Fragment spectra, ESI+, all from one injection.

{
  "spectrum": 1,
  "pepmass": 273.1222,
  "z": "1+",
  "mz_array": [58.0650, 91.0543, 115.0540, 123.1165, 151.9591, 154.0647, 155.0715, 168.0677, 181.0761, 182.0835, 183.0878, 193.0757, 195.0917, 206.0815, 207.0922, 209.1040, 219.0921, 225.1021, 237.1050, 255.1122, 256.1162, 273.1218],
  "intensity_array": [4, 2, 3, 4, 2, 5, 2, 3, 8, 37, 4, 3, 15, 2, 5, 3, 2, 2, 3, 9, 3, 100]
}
Likely formula C15H16N2O3 ([M+H]+, ion C15H17N2O3+). Confidence 0.97. Retention 3.7 min.
Peak assignments: m/z 58.0650 C3H8N+; m/z 91.0543 C7H7+; m/z 115.0540 C9H7+; m/z 154.0647 C11H8N+; m/z 181.0761 C12H9N2+ (loss of C3H8O3); m/z 182.0835 C12H10N2+•; m/z 193.0757 C13H9N2+ (loss of C2H8O3); m/z 195.0917 C13H11N2+ (loss of C2H6O3); m/z 206.0815 C11H12NO3+ (loss of C4H5N); m/z 207.0922 C14H11N2+ (loss of CH6O3); m/z 219.0921 C15H11N2+ (loss of 3 H2O); m/z 225.1021 C14H13N2O+ (loss of CH4O2); m/z 255.1122 C15H15N2O2+ (loss of H2O); m/z 273.1218 precursor
Ranked candidates for C15H16N2O3 [M+H]+: 4-(9H-Pyrido[3,4-b]indol-1-yl)-1,2,4-butanetriol, OCC(O)CC(O)c1nccc2c1[nH]c1ccccc12 0.19; OCC(O)C(O)Cc1nccc2c1[nH]c1ccccc12 (in silico) 0.12; something else 0.69

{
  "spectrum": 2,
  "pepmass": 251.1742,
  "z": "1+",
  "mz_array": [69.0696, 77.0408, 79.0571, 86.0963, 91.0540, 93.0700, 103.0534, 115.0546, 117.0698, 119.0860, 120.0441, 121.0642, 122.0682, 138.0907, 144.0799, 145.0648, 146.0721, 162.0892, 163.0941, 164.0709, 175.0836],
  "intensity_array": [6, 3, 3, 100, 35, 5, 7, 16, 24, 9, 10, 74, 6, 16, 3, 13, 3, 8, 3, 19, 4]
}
Likely formula C14H22N2O2 ([M+H]+, ion C14H23N2O2+). Confidence 0.92. Retention 3.8 min.
Peak assignments: m/z 69.0696 C5H9+; m/z 86.0963 C5H12N+; m/z 91.0540 C7H7+; m/z 93.0700 C7H9+; m/z 103.0534 C8H7+; m/z 115.0546 C9H7+; m/z 117.0698 C9H9+; m/z 119.0860 C9H11+; m/z 120.0441 C7H6NO+; m/z 121.0642 C8H9O+; m/z 138.0907 C8H12NO+; m/z 164.0709 C9H10NO2+ (loss of C5H13N)

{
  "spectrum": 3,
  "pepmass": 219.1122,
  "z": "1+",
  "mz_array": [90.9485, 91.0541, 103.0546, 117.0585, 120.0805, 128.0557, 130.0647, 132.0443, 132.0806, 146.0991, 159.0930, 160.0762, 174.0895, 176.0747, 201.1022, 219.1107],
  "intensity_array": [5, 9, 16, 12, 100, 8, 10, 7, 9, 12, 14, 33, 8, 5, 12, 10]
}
Likely formula C12H14N2O2 ([M+H]+, ion C12H15N2O2+). Class: Carboxylic acids and derivatives. Confidence 0.91. Retention 3.9 min.
Peak assignments: m/z 91.0541 C7H7+; m/z 103.0546 C8H7+; m/z 120.0805 C8H10N+ (loss of C4H5NO2); m/z 130.0647 C9H8N+ (loss of C3H7NO2); m/z 132.0443 C8H6NO+ (loss of C4H9NO); m/z 132.0806 C9H10N+ (loss of C3H5NO2); m/z 160.0762 C10H10NO+ (loss of C2H5NO); m/z 174.0895 C11H12NO+ (loss of CH3NO); m/z 201.1022 C12H13N2O+ (loss of H2O); m/z 219.1107 precursor
Ranked candidates for C12H14N2O2 [M+H]+: Cyclo(L-Phe-Ala), CC1NC(=O)C(Cc2ccccc2)NC1=O 0.45; something else 0.55

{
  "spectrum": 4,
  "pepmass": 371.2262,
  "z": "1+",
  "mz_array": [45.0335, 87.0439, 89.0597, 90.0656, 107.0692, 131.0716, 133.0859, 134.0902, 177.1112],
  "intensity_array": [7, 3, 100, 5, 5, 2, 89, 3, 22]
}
[M+H]+ of C16H34O9: Octaethylene glycol, OCCOCCOCCOCCOCCOCCOCCOCCO. Class: Organooxygen compounds. Confidence 0.92. Retention 3.9 min.
Peak assignments: m/z 45.0335 C2H5O+; m/z 89.0597 C4H9O2+ (*CCOCCO); m/z 107.0692 C4H11O3+ (*OCCOCCO); m/z 133.0859 C6H13O3+ (*CCOCCOCCO); m/z 177.1112 C8H17O4+ (*CCOCCOCCOCCO)
Ranked candidates for C16H34O9 [M+H]+: Octaethylene glycol, OCCOCCOCCOCCOCCOCCOCCOCCO 0.92; something else 0.08

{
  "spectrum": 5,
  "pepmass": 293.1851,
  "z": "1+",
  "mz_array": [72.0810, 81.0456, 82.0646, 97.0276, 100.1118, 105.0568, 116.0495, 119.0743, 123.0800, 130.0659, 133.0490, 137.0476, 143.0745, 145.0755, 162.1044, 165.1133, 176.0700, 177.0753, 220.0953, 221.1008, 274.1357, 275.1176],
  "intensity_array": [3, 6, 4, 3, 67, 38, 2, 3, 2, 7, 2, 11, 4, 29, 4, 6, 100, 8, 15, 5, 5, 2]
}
Likely formula C16H24N2O3 ([M+H]+, ion C16H25N2O3+). Class: Benzene and substituted derivatives. Confidence 0.94. Retention 3.9 min.
Peak assignments: m/z 81.0456 C4H5N2+; m/z 100.1118 C6H14N+; m/z 105.0568 C7H7N+•; m/z 130.0659 C9H8N+; m/z 137.0476 C7H7NO2+•; m/z 145.0755 C9H9N2+; m/z 176.0700 C10H10NO2+; m/z 220.0953 C12H14NO3+ (loss of C4H11N)
Ranked candidates for C16H24N2O3 [M+H]+: CCN(CC)CCOC(=O)c1ccc(NCCC=O)cc1 (in silico) 0.19; something else 0.81

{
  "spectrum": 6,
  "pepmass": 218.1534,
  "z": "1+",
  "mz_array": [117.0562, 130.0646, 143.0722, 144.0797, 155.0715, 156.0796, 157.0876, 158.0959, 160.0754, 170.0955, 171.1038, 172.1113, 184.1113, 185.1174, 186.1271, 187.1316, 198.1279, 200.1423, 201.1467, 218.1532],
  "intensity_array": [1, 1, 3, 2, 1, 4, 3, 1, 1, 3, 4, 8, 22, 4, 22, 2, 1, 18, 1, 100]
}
Likely formula C14H19NO ([M+H]+, ion C14H20NO+). Confidence 0.86. Retention 3.9 min.
Peak assignments: m/z 130.0646 C9H8N+ (loss of C5H12O); m/z 143.0722 C10H9N+•; m/z 144.0797 C10H10N+ (loss of C4H10O); m/z 156.0796 C11H10N+ (loss of C3H10O); m/z 157.0876 C11H11N+•; m/z 158.0959 C11H12N+ (loss of C3H8O); m/z 170.0955 C12H12N+ (loss of C2H8O); m/z 171.1038 C12H13N+•; m/z 172.1113 C12H14N+ (loss of C2H6O); m/z 184.1113 C13H14N+ (loss of CH6O); m/z 186.1271 C13H16N+ (loss of CH4O); m/z 200.1423 C14H18N+ (loss of H2O); m/z 218.1532 precursor

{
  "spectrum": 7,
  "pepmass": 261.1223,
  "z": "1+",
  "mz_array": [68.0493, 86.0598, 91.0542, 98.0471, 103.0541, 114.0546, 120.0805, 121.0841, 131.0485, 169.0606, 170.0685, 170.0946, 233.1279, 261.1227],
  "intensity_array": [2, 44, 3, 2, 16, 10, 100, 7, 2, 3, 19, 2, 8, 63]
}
The ion is C14H17N2O3+. Class: Carboxylic acids and derivatives. Confidence 1.00. Retention 4.0 min.
Peak assignments: m/z 86.0598 C4H8NO+; m/z 103.0541 C8H7+; m/z 114.0546 C5H8NO2+; m/z 120.0805 C8H10N+; m/z 170.0685 C7H10N2O3+•; m/z 233.1279 C13H17N2O2+ (loss of CO); m/z 261.1227 precursor

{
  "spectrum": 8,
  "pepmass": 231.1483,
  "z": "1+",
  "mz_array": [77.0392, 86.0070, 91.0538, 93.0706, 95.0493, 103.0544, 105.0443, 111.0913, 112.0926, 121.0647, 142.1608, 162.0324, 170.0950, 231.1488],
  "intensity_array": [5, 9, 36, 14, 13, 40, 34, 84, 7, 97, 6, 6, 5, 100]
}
The ion is C14H19N2O+. Confidence 0.99. Retention 4.0 min.
Peak assignments: m/z 77.0392 C6H5+; m/z 91.0538 C7H7+; m/z 93.0706 C7H9+; m/z 95.0493 C6H7O+; m/z 103.0544 C8H7+; m/z 105.0443 C6H5N2+; m/z 111.0913 C6H11N2+; m/z 121.0647 C8H9O+; m/z 170.0950 C12H12N+ (loss of C2H7NO); m/z 231.1488 precursor

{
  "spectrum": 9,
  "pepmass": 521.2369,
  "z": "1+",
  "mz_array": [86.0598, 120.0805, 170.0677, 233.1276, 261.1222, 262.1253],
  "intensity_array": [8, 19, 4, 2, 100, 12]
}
The ion is C28H33N4O6+. Class: Carboxylic acids and derivatives. Confidence 1.00. Retention 4.0 min.
Peak assignments: m/z 86.0598 C4H8NO+; m/z 120.0805 C8H10N+; m/z 261.1222 C14H17N2O3+

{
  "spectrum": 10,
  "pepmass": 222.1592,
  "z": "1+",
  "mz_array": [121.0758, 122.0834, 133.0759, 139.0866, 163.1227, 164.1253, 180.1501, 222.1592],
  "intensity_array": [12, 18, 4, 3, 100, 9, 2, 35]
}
Likely formula C12H19N3O ([M+H]+, ion C12H20N3O+). Confidence 0.97. Retention 4.0 min.
Peak assignments: m/z 121.0758 C7H9N2+; m/z 122.0834 C7H10N2+•; m/z 163.1227 C10H15N2+ (loss of C2H5NO); m/z 222.1592 precursor

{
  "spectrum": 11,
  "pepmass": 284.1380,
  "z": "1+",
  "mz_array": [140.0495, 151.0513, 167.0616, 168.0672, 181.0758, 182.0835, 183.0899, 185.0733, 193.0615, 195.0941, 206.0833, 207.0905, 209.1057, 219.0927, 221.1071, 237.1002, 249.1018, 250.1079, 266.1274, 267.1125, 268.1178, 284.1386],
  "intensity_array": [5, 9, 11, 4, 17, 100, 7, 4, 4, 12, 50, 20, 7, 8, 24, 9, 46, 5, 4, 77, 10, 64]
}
Likely formula C16H17N3O2 ([M+H]+, ion C16H18N3O2+). Class: Harmala alkaloids. Confidence 0.98. Retention 4.0 min.
Peak assignments: m/z 140.0495 C10H6N+; m/z 181.0758 C12H9N2+; m/z 182.0835 C12H10N2+•; m/z 206.0833 C14H10N2+•; m/z 207.0905 C14H11N2+ (loss of C2H7NO2); m/z 209.1057 C14H13N2+ (loss of C2H5NO2); m/z 221.1071 C15H13N2+ (loss of CH5NO2); m/z 237.1002 C15H13N2O+ (loss of CH5NO); m/z 249.1018 C16H13N2O+ (loss of H2O + NH3); m/z 267.1125 C16H15N2O2+ (loss of NH3); m/z 284.1386 precursor
Ranked candidates for C16H17N3O2 [M+H]+: NC(=O)C(CCO)Cc1nccc2c1[nH]c1ccccc12 (in silico) 0.16; something else 0.84

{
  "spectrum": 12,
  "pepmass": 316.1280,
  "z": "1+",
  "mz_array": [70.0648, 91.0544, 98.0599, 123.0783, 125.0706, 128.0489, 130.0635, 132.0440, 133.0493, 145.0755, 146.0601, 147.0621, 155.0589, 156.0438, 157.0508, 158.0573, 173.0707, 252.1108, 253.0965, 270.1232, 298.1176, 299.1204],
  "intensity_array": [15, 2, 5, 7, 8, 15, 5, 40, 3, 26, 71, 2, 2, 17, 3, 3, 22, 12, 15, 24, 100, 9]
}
Likely formula C16H17N3O4 ([M+H]+, ion C16H18N3O4+). Confidence 0.97. Retention 4.0 min.
Peak assignments: m/z 70.0648 C4H8N+; m/z 98.0599 C5H8NO+; m/z 125.0706 C6H9N2O+; m/z 128.0489 C9H6N+; m/z 130.0635 C9H8N+; m/z 132.0440 C8H6NO+; m/z 145.0755 C9H9N2+; m/z 146.0601 C9H8NO+; m/z 156.0438 C10H6NO+; m/z 173.0707 C10H9N2O+; m/z 252.1108 C15H14N3O+ (loss of CH2O2 + H2O); m/z 253.0965 C15H13N2O2+ (loss of CH5NO2); m/z 270.1232 C15H16N3O2+ (loss of CH2O2); m/z 298.1176 C16H16N3O3+ (loss of H2O)
Ranked candidates for C16H17N3O4 [M+H]+: Asperochramide D, O=C1NC(CC2(O)C(=O)Nc3ccccc32)C(=O)N2CCCC12 0.34; O=C1C2CC3(O)c4cccc(O)c4NC3N2C(=O)C2CCCN12 (in silico) 0.03; something else 0.63

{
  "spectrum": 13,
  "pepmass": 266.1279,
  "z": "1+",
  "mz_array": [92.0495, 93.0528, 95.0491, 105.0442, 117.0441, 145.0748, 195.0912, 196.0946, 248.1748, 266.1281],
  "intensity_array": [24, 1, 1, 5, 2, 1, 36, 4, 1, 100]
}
Best ion formula, uncertain: C16H16N3O+. Confidence 0.73. Retention 4.1 min.
Peak assignments: m/z 92.0495 C6H6N+; m/z 95.0491 C6H7O+; m/z 105.0442 C6H5N2+; m/z 117.0441 C7H5N2+; m/z 195.0912 C13H11N2+ (loss of C3H5NO); m/z 266.1281 precursor

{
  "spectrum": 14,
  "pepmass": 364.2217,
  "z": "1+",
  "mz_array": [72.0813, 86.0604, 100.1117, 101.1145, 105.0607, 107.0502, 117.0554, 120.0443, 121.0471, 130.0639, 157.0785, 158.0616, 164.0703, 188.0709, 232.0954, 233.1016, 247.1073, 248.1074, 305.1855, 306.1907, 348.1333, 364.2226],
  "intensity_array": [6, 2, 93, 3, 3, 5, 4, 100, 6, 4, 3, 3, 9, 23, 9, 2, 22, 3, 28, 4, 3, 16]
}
Likely formula C19H29N3O4 ([M+H]+, ion C19H30N3O4+). Class: Benzene and substituted derivatives. Confidence 0.95. Retention 4.1 min.
Peak assignments: m/z 72.0813 C4H10N+; m/z 100.1117 C6H14N+; m/z 117.0554 C5H9O3+; m/z 120.0443 C7H6NO+; m/z 130.0639 C9H8N+; m/z 164.0703 C9H10NO2+; m/z 188.0709 C11H10NO2+; m/z 232.0954 C13H14NO3+; m/z 247.1073 C13H15N2O3+; m/z 305.1855 C17H25N2O3+ (loss of C2H5NO); m/z 364.2226 precursor

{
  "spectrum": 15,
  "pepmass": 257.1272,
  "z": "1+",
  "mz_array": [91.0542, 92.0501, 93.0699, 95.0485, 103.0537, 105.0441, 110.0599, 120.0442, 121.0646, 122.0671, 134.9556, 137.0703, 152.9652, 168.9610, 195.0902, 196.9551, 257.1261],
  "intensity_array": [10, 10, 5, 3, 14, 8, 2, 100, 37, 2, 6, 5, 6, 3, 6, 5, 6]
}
The ion is C15H17N2O2+. Confidence 0.99. Retention 4.2 min.
Peak assignments: m/z 91.0542 C7H7+; m/z 92.0501 C6H6N+; m/z 93.0699 C7H9+; m/z 103.0537 C8H7+; m/z 105.0441 C6H5N2+; m/z 120.0442 C7H6NO+; m/z 121.0646 C8H9O+; m/z 137.0703 C7H9N2O+; m/z 195.0902 C13H11N2+ (loss of C2H6O2); m/z 257.1261 precursor

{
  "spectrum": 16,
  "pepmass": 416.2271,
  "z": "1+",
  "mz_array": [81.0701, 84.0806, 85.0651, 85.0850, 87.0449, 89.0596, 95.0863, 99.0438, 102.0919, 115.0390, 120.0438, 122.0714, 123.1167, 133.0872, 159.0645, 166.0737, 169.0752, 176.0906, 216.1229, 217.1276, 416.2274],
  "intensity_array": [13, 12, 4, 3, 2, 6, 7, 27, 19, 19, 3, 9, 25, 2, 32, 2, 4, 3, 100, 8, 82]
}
Likely formula C20H33NO8 ([M+H]+, ion C20H34NO8+). Confidence 0.91. Retention 4.2 min.
Peak assignments: m/z 81.0701 C6H9+; m/z 84.0806 C5H10N+; m/z 85.0651 C5H9O+; m/z 89.0596 C4H9O2+; m/z 95.0863 C7H11+; m/z 99.0438 C5H7O2+; m/z 102.0919 C5H12NO+; m/z 115.0390 C5H7O3+; m/z 123.1167 C9H15+; m/z 159.0645 C7H11O4+; m/z 216.1229 C10H18NO4+; m/z 416.2274 precursor

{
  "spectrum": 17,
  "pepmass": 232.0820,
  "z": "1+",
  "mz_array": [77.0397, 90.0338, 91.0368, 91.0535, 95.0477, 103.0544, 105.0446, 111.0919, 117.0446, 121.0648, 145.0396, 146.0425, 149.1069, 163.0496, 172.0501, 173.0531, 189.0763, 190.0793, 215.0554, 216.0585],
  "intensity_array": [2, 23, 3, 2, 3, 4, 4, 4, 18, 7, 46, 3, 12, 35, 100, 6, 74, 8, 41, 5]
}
Likely formula C10H9N5O2 ([M+H]+, ion C10H10N5O2+). Confidence 0.97. Retention 4.3 min.
Peak assignments: m/z 90.0338 C6H4N+; m/z 105.0446 C6H5N2+; m/z 117.0446 C7H5N2+; m/z 145.0396 C8H5N2O+ (loss of C2H5N3O); m/z 163.0496 C8H7N2O2+ (loss of C2H3N3); m/z 172.0501 C9H6N3O+ (loss of CH4N2O); m/z 189.0763 C9H9N4O+ (loss of HNCO); m/z 215.0554 C10H7N4O2+ (loss of NH3)

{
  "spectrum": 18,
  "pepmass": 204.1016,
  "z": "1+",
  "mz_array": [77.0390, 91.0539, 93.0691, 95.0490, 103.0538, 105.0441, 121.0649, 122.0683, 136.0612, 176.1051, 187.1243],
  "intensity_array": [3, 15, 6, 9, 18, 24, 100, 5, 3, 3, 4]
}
Best ion formula, uncertain: C12H14NO2+. Confidence 0.86. Retention 4.3 min.
Peak assignments: m/z 91.0539 C7H7+; m/z 93.0691 C7H9+; m/z 95.0490 C6H7O+; m/z 103.0538 C8H7+; m/z 121.0649 C8H9O+ (loss of C4H5NO)

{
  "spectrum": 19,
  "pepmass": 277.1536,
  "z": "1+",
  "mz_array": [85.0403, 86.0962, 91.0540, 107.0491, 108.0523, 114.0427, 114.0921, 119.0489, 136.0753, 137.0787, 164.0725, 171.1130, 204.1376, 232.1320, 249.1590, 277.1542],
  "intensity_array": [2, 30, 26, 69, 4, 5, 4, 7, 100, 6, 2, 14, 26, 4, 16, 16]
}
Neutral formula C15H20N2O3 ([M+H]+); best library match Cyclo(Tyr-Leu), SMILES CC(C)CC1NC(=O)C(Cc2ccc(O)cc2)NC1=O. Stereochemistry is not determined. Compound class: Organic acids and derivatives / Carboxylic acids and derivatives. Retention 4.3 min.
Peak assignments: m/z 86.0962 C5H12N+; m/z 91.0540 C7H7+; m/z 107.0491 C7H7O+; m/z 114.0921 C6H12NO+; m/z 119.0489 C8H7O+; m/z 136.0753 C8H10NO+; m/z 171.1130 C8H15N2O2+; m/z 204.1376 C13H18NO+ (loss of C2H3NO2); m/z 232.1320 C14H18NO2+ (loss of CH3NO); m/z 249.1590 C14H21N2O2+ (loss of CO); m/z 277.1542 precursor

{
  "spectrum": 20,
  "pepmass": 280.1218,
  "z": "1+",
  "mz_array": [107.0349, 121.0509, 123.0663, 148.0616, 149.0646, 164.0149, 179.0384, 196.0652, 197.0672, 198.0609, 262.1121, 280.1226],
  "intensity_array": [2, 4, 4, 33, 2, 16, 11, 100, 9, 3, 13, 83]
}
Likely formula C12H17N5OS ([M+H]+, ion C12H18N5OS+). Class: Imidazopyrimidines. Confidence 0.99. Retention 4.4 min.
Peak assignments: m/z 123.0663 C5H7N4+; m/z 148.0616 C6H6N5+; m/z 179.0384 C7H7N4S+; m/z 196.0652 C7H10N5S+ (loss of C5H8O); m/z 262.1121 C12H16N5S+ (loss of H2O); m/z 280.1226 precursor

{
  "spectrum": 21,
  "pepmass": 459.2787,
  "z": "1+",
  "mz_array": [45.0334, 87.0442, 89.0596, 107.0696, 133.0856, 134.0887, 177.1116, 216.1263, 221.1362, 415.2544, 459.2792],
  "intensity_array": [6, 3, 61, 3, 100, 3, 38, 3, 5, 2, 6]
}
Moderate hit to decaethylene glycol, OCCOCCOCCOCCOCCOCCOCCOCCOCCOCCO; C20H42O11 as [M+H]+. The formula is firmer than the structure. Compound class: Organooxygen compounds. Retention 4.4 min.
Peak assignments: m/z 87.0442 C4H7O2+; m/z 89.0596 C4H9O2+; m/z 107.0696 C4H11O3+; m/z 133.0856 C6H13O3+; m/z 177.1116 C8H17O4+; m/z 221.1362 C10H21O5+; m/z 415.2544 C18H39O10+ (loss of C2H4O); m/z 459.2792 precursor

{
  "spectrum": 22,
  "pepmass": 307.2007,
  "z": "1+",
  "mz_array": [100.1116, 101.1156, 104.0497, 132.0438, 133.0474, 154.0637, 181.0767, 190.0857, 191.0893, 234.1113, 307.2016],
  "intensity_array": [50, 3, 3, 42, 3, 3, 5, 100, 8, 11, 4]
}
Likely formula C17H26N2O3 ([M+H]+, ion C17H27N2O3+). Class: Benzene and substituted derivatives. Confidence 0.98. Retention 4.4 min.
Peak assignments: m/z 100.1116 C6H14N+; m/z 132.0438 C8H6NO+; m/z 190.0857 C11H12NO2+; m/z 234.1113 C13H16NO3+ (loss of C4H11N); m/z 307.2016 precursor
Ranked candidates for C17H26N2O3 [M+H]+: CCN(CC)CCOC(=O)c1ccc(NCCC(C)=O)cc1 (in silico) 0.20; something else 0.80

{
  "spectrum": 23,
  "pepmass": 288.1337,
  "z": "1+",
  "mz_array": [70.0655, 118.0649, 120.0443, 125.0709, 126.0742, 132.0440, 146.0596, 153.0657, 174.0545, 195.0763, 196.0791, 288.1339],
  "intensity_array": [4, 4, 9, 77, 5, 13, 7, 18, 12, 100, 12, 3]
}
The ion is C15H18N3O3+. Confidence 1.00. Retention 4.4 min.
Peak assignments: m/z 120.0443 C7H6NO+; m/z 125.0709 C6H9N2O+; m/z 132.0440 C8H6NO+; m/z 146.0596 C9H8NO+; m/z 153.0657 C7H9N2O2+; m/z 174.0545 C10H8NO2+; m/z 195.0763 C9H11N2O3+ (loss of C6H7N); m/z 288.1339 precursor

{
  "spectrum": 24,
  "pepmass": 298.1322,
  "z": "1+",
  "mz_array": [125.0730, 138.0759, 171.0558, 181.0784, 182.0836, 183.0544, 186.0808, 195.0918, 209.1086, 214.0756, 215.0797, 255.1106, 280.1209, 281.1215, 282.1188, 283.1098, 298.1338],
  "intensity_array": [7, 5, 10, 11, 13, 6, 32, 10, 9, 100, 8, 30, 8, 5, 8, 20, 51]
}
The ion is C12H20N5O2S+. This ion alone may not settle the call. Confidence 0.90. Retention 4.5 min.
Peak assignments: m/z 138.0759 C5H8N5+; m/z 171.0558 C10H7N2O+; m/z 181.0784 C9H13N2S+; m/z 186.0808 C6H12N5S+; m/z 195.0918 C5H15N4O2S+; m/z 209.1086 C11H17N2S+ (loss of CH3N3O2); m/z 214.0756 C7H12N5OS+ (loss of C5H8O); m/z 280.1209 C12H18N5OS+ (loss of H2O); m/z 283.1098 C11H17N5O2S+•; m/z 298.1338 precursor

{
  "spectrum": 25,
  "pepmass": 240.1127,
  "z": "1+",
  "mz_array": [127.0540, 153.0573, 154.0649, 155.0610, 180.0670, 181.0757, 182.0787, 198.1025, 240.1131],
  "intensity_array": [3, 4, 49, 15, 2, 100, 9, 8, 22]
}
Likely formula C14H13N3O ([M+H]+, ion C14H14N3O+). Confidence 0.99. Retention 4.5 min.
Peak assignments: m/z 154.0649 C11H8N+ (loss of C3H6N2O); m/z 155.0610 C10H7N2+ (loss of C4H7NO); m/z 181.0757 C12H9N2+ (loss of C2H5NO); m/z 198.1025 C12H12N3+ (loss of C2H2O); m/z 240.1131 precursor
Ranked candidates for C14H13N3O [M+H]+: CC(=O)NCc1nccc2c1[nH]c1ccccc12 (in silico) 0.17; N-[3-(5-cyano-1H-indol-3-yl)prop-2-enyl]acetamide, CC(=O)NCC=Cc1c[nH]c2ccc(C#N)cc12 0.04; something else 0.79

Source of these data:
Species: Streptomyces sp. BRA-346
MS platform: ESI-qQTOF Impact II
Treatment: procaine
Dose: 100 uM
Medium: A1 medium
Title: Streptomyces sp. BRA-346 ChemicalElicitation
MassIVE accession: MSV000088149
